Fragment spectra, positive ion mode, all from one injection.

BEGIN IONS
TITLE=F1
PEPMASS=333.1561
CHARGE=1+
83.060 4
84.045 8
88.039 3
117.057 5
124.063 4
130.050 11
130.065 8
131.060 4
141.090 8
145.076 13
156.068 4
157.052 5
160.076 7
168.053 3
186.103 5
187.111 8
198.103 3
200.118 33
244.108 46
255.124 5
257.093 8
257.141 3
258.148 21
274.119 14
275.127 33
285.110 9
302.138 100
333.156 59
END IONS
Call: C16H21N4O4+ fits the precursor and fragments; [M+H]+ of C16H20N4O4. Structure not assigned. tR 6.1 min. Collision energy 30.
Fragment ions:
83.060 C4H7N2+
84.045 C4H6NO+
130.050 C5H8NO3+
130.065 C9H8N+
145.076 C9H9N2+
160.076 C10H10NO+
186.103 C11H12N3+
200.118 C12H14N3+
244.108 C13H14N3O2+
255.124 C14H15N4O+
257.093 C14H13N2O3+
258.148 C14H18N4O+•
274.119 C14H16N3O3+
275.127 C14H17N3O3+•
302.138 C15H18N4O3+•
333.156 C16H21N4O4+ precursor

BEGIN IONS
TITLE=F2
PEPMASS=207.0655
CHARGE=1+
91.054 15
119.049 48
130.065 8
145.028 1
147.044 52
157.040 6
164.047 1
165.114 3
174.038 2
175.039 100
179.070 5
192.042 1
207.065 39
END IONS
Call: The ion is C11H11O4+. Class: Cinnamic acids and derivatives. May be an in-source fragment. Confidence 1.00. tR 6.1 min. Collision energy 30.
Fragment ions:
91.054 C7H7+
119.049 C8H7O+
147.044 C9H7O2+
175.039 C10H7O3+
179.070 C10H11O3+
207.065 C11H11O4+ precursor

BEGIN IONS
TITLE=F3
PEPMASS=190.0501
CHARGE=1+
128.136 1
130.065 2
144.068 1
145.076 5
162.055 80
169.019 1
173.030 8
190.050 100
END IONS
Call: Likely formula C10H7NO3 ([M+H]+, ion C10H8NO3+). Confidence 0.96. tR 6.1 min. Collision energy 30.
Possible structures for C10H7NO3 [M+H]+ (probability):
Kynurenic acid, O=C(O)c1cc(=O)c2ccccc2[nH]1: 0.40
8-hydroxy-2-quinolinecarboxylic acid, O=C(O)c1ccc2cccc(O)c2n1: 0.09
not listed: 0.51
Fragment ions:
162.055 C9H8NO2+
190.050 C10H8NO3+ precursor

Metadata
Sample origin: Arabidopsis thaliana
Acquired on: Thermo Q Exactive HF hybrid Orbitrap
This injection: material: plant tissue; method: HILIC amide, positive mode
Study: Arabidopsis Nit1 knockout metabolomics
Accession: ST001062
